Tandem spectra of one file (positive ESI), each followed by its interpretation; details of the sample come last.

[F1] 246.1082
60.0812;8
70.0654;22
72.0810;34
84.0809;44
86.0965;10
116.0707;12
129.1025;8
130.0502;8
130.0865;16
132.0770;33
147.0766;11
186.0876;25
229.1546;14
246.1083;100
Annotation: Composition C9H16N3O5+; not identified further. Observed at 0.3 min.
Peaks:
- 246.1083 precursor
- 186.0876 C7H12N3O3+ (loss of C2H4O2)
- 147.0766 C5H11N2O3+ (loss of C4H5NO2)
- 132.0770 C4H10N3O2+ (loss of C5H6O3)
- 130.0865 C6H12NO2+ (loss of C3H4N2O3)
- 130.0502 C5H8NO3+ (loss of C4H8N2O2)
- 129.1025 C6H13N2O+ (loss of C3H3NO4)
- 116.0707 C5H10NO2+ (loss of C4H6N2O3)
- 86.0965 C5H12N+ (loss of C4H4N2O5)
- 84.0809 C5H10N+ (loss of C4H6N2O5)
- 72.0810 C4H10N+ (loss of C5H6N2O5)
- 70.0654 C4H8N+ (loss of C5H8N2O5)
- 60.0812 C3H10N+ (loss of C6H6N2O5)

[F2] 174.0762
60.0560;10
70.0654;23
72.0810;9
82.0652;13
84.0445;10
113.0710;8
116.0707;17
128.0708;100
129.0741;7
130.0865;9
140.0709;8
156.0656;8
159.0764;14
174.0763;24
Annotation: Ion C7H12NO4+, likely [M+H]+ of C7H11NO4; structure open. Likely class: Carboxylic acids and derivatives. Observed at 0.3 min.
Peaks:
- 174.0763 precursor
- 156.0656 C7H10NO3+ (loss of H2O)
- 130.0865 C6H12NO2+ (loss of CO2)
- 128.0708 C6H10NO2+ (loss of CH2O2)
- 116.0707 C5H10NO2+ (loss of C2H2O2)
- 84.0445 C4H6NO+ (loss of C3H6O3)
- 82.0652 C5H8N+ (loss of C2H4O4)
- 72.0810 C4H10N+ (loss of C3H2O4)
- 70.0654 C4H8N+ (loss of C3H4O4)

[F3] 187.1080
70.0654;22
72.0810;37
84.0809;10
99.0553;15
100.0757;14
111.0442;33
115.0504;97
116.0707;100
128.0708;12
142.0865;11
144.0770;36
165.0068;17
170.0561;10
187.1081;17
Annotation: Ion C8H15N2O3+, likely [M+H]+ of C8H14N2O3; structure open. Likely class: Carboxylic acids and derivatives. Observed at 0.3 min.
Possible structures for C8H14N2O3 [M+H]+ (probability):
- Alanyl-proline, CC(N)C(=O)N1CCCC1C(=O)O (0.47)
- 1-[2-(methylamino)acetyl]pyrrolidine-2-carboxylic acid, CNCC(=O)N1CCCC1C(=O)O (0.04)
- not listed (0.49)
Peaks:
- 187.1081 precursor
- 142.0865 C7H12NO2+ (loss of CH3NO)
- 128.0708 C6H10NO2+ (loss of C2H5NO)
- 116.0707 C5H10NO2+ (loss of C3H5NO)
- 115.0504 C4H7N2O2+ (loss of C4H8O)
- 111.0442 C6H7O2+ (loss of C2H8N2O)
- 100.0757 C5H10NO+ (loss of C3H5NO2)
- 99.0553 C4H7N2O+ (loss of C4H8O2)
- 84.0809 C5H10N+ (loss of C3H5NO3)
- 72.0810 C4H10N+ (loss of C4H5NO3)
- 70.0654 C4H8N+ (loss of C4H7NO3)

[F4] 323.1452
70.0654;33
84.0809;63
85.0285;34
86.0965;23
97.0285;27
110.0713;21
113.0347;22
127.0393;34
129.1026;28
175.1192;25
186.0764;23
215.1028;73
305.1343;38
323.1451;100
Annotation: Best ion formula, uncertain: C12H23N2O8+. Observed at 0.3 min.
Peaks:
- 323.1451 precursor
- 305.1343 C12H21N2O7+ (loss of H2O)
- 215.1028 C9H15N2O4+ (loss of C3H8O4)
- 186.0764 C8H12NO4+ (loss of C4H11NO4)
- 129.1026 C6H13N2O+ (loss of C6H10O7)
- 127.0393 C6H7O3+ (loss of C6H16N2O5)
- 113.0347 C4H5N2O2+
- 97.0285 C5H5O2+
- 86.0965 C5H12N+
- 85.0285 C4H5O2+
- 84.0809 C5H10N+
- 70.0654 C4H8N+

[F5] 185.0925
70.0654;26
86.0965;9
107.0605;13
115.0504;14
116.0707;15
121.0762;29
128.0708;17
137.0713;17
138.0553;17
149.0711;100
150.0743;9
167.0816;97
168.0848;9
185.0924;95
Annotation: Composition C8H13N2O3+; not identified further. Observed at 0.4 min.
Peaks:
- 185.0924 precursor
- 167.0816 C8H11N2O2+ (loss of H2O)
- 149.0711 C8H9N2O+ (loss of 2 H2O)
- 138.0553 C7H8NO2+ (loss of CH5NO)
- 137.0713 C7H9N2O+ (loss of CH4O2)
- 128.0708 C6H10NO2+ (loss of C2H3NO)
- 121.0762 C7H9N2+ (loss of CH2O2 + H2O)
- 116.0707 C5H10NO2+ (loss of C3H3NO)
- 115.0504 C4H7N2O2+ (loss of C4H6O)
- 107.0605 C6H7N2+ (loss of C2H6O3)
- 86.0965 C5H12N+ (loss of C3HNO3)
- 70.0654 C4H8N+ (loss of C4H5NO3)
